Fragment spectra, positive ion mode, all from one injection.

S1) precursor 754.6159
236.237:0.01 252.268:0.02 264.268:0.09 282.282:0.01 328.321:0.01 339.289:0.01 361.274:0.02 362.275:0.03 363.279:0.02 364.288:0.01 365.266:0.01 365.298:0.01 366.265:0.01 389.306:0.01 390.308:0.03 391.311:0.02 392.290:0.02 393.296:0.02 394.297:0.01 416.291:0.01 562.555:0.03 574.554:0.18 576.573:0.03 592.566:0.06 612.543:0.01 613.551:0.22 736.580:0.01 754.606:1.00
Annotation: HexCer 18:1;O2/20:1, C44H83NO8, [M+H]+; hexosylceramide by its class-specific fragments. Double-bond positions are not determined. RT 431 s.
Peak assignments: m/z 613.551 C41H73O3+; m/z 592.566 C38H74NO3+; m/z 576.573 C38H74NO2+; m/z 574.554 C38H72NO2+; m/z 562.555 C37H72NO2+; m/z 394.297 C23H40NO4+; m/z 389.306 C25H41O3+; m/z 361.274 C23H37O3+; m/z 339.289 C21H39O3+; m/z 264.268 C18H34N+; m/z 252.268 C17H34N+; m/z 236.237 C16H30N+

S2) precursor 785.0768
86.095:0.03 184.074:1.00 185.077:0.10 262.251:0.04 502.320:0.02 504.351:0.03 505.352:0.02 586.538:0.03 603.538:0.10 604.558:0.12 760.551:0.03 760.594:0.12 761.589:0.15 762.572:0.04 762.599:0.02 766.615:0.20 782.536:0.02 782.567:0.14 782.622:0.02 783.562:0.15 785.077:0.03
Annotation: Unknown. RT 415 s.

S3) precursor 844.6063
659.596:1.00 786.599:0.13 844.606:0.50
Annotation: Fragments are those of a phosphatidylserine. Mass fits PS 40:2, C46H86NO10P, as [M+H]+. Only the total of carbons and double bonds is known. RT 416 s.
Peak assignments: m/z 844.606 C46H87NO10P+ (precursor); m/z 786.599 C44H85NO8P+; m/z 659.596 C43H79O4+

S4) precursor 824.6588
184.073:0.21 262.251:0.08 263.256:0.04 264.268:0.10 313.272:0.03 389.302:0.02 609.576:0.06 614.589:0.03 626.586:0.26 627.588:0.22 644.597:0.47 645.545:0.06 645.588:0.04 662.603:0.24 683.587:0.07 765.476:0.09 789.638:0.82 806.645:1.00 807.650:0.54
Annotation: Ion C48H90NO9+, likely [M+H]+ of C48H89NO9; structure open. Estimated probability 0.90. RT 421 s.
Peak assignments: m/z 806.645 C48H88NO8+; m/z 662.603 C46H78O2+•; m/z 645.545 C41H73O5+; m/z 644.597 C42H78NO3+; m/z 626.586 C42H76NO2+; m/z 264.268 C18H34N+; m/z 262.251 C18H32N+; m/z 184.073 C9H12O4+•

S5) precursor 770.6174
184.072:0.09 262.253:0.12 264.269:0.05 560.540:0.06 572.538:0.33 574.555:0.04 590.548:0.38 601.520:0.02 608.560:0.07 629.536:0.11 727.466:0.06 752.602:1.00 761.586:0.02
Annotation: Ion C44H84NO9+, likely [M+H]+ of C44H83NO9; structure open. Estimated probability 0.96. RT 395 s.
Peak assignments: m/z 752.602 C44H82NO8+; m/z 629.536 C37H73O7+; m/z 608.560 C38H74NO4+; m/z 590.548 C38H72NO3+; m/z 572.538 C38H70NO2+; m/z 560.540 C37H70NO2+; m/z 264.269 C18H34N+; m/z 262.253 C18H32N+

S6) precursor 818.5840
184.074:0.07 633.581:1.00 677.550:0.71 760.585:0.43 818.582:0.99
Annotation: [M+H]+ of PS 38:1, C44H84NO10P (rule-based lipid annotation). RT 415 s.
Peak assignments: m/z 818.582 C44H85NO10P+ (precursor); m/z 760.585 C42H83NO8P+; m/z 633.581 C41H77O4+

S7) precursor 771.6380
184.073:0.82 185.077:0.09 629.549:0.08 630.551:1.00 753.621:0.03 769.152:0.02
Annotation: Lipid: SM 39:2;O2 (C44H87N2O6P, [M+H]+). Only the total of carbons and double bonds is known. RT 425 s.
Peak assignments: m/z 184.073 C5H15NO4P+

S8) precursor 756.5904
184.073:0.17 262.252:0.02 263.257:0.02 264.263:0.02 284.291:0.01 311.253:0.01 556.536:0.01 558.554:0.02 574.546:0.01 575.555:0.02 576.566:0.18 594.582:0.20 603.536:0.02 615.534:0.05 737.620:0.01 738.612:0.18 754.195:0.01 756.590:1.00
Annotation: Ion formula probably C43H83NO7P+. Estimated probability 0.54. RT 418 s.
Peak assignments: m/z 756.590 C43H83NO7P+ (precursor); m/z 615.534 C40H71O4+; m/z 603.536 C39H71O4+; m/z 594.582 C38H76NO3+; m/z 262.252 C18H32N+; m/z 184.073 C5H15NO4P+

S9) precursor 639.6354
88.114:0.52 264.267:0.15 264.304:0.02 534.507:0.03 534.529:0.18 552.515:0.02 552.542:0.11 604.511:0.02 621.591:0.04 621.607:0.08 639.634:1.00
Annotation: Not annotated. RT 424 s.

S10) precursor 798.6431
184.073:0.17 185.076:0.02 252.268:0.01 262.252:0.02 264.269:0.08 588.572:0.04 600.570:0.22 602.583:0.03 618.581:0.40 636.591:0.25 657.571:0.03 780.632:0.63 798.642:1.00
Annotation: Ion C46H88NO9+, likely [M+H]+ of C46H87NO9; structure open. Class: Sphingolipids. Estimated probability 0.99. RT 423 s.
Peak assignments: m/z 798.642 C46H88NO9+ (precursor); m/z 780.632 C46H86NO8+; m/z 636.591 C40H78NO4+; m/z 618.581 C40H76NO3+; m/z 602.583 C40H76NO2+; m/z 600.570 C40H74NO2+; m/z 588.572 C39H74NO2+; m/z 264.269 C18H34N+; m/z 184.073 C9H12O4+•

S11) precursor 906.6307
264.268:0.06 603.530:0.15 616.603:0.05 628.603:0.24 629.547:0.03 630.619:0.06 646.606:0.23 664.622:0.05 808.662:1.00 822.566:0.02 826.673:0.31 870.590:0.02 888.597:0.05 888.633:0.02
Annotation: Ion C48H92NO12S+, likely [M+H]+ of C48H91NO12S; structure open. Estimated probability 0.97. RT 393 s.
Peak assignments: m/z 826.673 C48H92NO9+; m/z 808.662 C48H90NO8+; m/z 664.622 C42H82NO4+; m/z 630.619 C42H80NO2+; m/z 616.603 C41H78NO2+; m/z 264.268 C18H34N+

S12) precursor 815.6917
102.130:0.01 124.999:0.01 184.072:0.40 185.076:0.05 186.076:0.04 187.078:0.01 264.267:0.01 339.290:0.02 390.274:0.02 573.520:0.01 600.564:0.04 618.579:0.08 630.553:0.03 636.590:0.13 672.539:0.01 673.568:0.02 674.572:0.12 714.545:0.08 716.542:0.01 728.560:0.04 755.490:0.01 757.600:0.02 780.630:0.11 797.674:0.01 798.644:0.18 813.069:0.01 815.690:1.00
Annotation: Unknown. RT 419 s.

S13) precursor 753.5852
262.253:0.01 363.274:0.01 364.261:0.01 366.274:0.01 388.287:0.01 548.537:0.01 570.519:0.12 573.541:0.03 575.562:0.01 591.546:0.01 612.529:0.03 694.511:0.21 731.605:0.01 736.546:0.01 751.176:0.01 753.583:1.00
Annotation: Lipid SM 36:1;O2 (C41H83N2O6P, [M+Na]+); chains and positions are not fixed. Estimated probability 0.93. RT 394 s.
Peak assignments: m/z 753.583 C41H83N2NaO6P+ (precursor); m/z 694.511 C38H74NNaO6P+; m/z 262.253 C18H32N+

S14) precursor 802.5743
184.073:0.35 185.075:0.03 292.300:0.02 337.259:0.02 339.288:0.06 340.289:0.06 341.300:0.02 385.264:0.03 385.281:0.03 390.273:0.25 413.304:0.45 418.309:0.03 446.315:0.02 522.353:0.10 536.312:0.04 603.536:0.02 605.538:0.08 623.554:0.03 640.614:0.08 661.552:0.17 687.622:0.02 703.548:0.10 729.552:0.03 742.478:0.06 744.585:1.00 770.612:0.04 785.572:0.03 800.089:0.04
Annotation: Composition C47H81NO7P+; not identified further. Estimated probability 0.98. RT 426 s.
Peak assignments: m/z 744.585 C46H81O5P+•; m/z 536.312 C29H47NO6P+; m/z 522.353 C26H53NO7P+; m/z 339.288 C21H39O3+; m/z 184.073 C5H15NO4P+

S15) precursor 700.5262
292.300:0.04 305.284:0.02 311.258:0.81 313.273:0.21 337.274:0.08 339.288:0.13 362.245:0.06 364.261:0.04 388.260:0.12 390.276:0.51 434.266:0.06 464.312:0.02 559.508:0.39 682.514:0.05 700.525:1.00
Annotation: Ion C39H75NO7P+, likely [M+H]+ of C39H74NO7P; structure open. Class: Glycerophospholipids. Estimated probability 0.95. RT 401 s.
Peak assignments: m/z 700.525 C39H75NO7P+ (precursor); m/z 682.514 C39H73NO6P+; m/z 559.508 C37H67O3+; m/z 434.266 C21H41NO6P+; m/z 390.276 C20H41NO4P+; m/z 388.260 C20H39NO4P+; m/z 364.261 C18H39NO4P+; m/z 362.245 C18H37NO4P+; m/z 339.288 C21H39O3+; m/z 337.274 C21H37O3+; m/z 313.273 C19H37O3+; m/z 311.258 C19H35O3+; m/z 292.300 C20H38N+

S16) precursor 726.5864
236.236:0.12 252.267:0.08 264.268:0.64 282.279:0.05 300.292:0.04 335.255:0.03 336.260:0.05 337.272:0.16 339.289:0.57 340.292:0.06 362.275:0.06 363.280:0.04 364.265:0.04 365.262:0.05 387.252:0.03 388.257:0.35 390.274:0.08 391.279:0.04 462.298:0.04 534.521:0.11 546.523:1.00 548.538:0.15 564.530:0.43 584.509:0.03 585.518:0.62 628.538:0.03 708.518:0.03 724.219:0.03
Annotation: Level 3: HexCer 18:1;O2/18:1 | C42H79NO8 | [M+H]+. Double-bond positions are not determined. RT 394 s.
Peak assignments: m/z 564.530 C40H68O+•; m/z 548.538 C36H70NO2+; m/z 546.523 C36H68NO2+; m/z 534.521 C35H68NO2+; m/z 339.289 C21H39O3+; m/z 337.272 C21H37O3+; m/z 300.292 C18H38NO2+; m/z 282.279 C18H36NO+; m/z 264.268 C18H34N+; m/z 252.267 C17H34N+; m/z 236.236 C16H30N+

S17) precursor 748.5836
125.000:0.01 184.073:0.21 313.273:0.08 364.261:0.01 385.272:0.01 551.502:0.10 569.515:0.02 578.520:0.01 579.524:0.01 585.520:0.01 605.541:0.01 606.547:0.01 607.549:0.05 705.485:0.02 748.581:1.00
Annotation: Fragments are those of a phosphatidylcholine. Mass fits PC 33:0, C41H82NO8P, as [M+H]+. RT 410 s.
Peak assignments: m/z 748.581 C41H83NO8P+ (precursor); m/z 569.515 C35H69O5+; m/z 551.502 C35H67O4+; m/z 313.273 C19H37O3+; m/z 184.073 C5H15NO4P+

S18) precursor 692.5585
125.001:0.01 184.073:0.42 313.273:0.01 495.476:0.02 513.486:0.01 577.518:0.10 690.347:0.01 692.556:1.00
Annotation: [M+H]+ of PC O-30:0, C38H78NO7P (rule-based lipid annotation). RT 391 s.
Peak assignments: m/z 692.556 C38H79NO7P+ (precursor); m/z 577.518 C37H69O4+; m/z 495.476 C32H63O3+; m/z 184.073 C5H15NO4P+

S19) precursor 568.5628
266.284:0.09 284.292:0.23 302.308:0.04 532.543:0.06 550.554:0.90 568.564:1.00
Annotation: Lipid Cer 36:0;O2 (C36H73NO3, [M+H]+), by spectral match. RT 417 s.
Peak assignments: m/z 568.564 C36H74NO3+ (precursor); m/z 550.554 C36H72NO2+; m/z 532.543 C36H70NO+; m/z 266.284 C18H36N+

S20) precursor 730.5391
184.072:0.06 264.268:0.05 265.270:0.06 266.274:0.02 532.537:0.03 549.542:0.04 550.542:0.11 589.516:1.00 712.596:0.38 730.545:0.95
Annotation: Level 4: C40H77NO8P+. RT 394 s.
Peak assignments: m/z 730.545 C40H77NO8P+ (precursor); m/z 589.516 C38H69O4+; m/z 264.268 C18H34N+; m/z 184.072 C5H15NO4P+

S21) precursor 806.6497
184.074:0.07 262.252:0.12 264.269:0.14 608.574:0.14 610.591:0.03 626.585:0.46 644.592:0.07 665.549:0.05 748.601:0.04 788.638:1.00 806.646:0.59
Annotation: Ion C48H88NO8+, likely [M+H]+ of C48H87NO8; structure open. Estimated probability 0.99. RT 426 s.
Peak assignments: m/z 806.646 C48H88NO8+ (precursor); m/z 788.638 C48H86NO7+; m/z 626.585 C42H76NO2+; m/z 264.269 C18H34N+; m/z 262.252 C18H32N+

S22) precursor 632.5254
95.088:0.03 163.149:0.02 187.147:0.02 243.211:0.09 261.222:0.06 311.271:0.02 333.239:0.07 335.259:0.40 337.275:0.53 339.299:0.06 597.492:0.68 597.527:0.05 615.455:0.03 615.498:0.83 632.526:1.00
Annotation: Lipid: DG 18:2_18:3 (C39H66O5, [M+NH4]+). RT 414 s.
Peak assignments: m/z 632.526 C39H70NO5+ (precursor); m/z 615.498 C39H67O5+; m/z 337.275 C21H37O3+; m/z 335.259 C21H35O3+; m/z 261.222 C18H29O+; m/z 243.211 C18H27+

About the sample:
Organism: Mus musculus
Study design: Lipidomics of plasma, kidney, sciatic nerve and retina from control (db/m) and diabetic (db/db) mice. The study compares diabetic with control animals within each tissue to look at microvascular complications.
Enos background: +/+
Health: control
Material: sciatic nerve
Genotype: db/m
Project: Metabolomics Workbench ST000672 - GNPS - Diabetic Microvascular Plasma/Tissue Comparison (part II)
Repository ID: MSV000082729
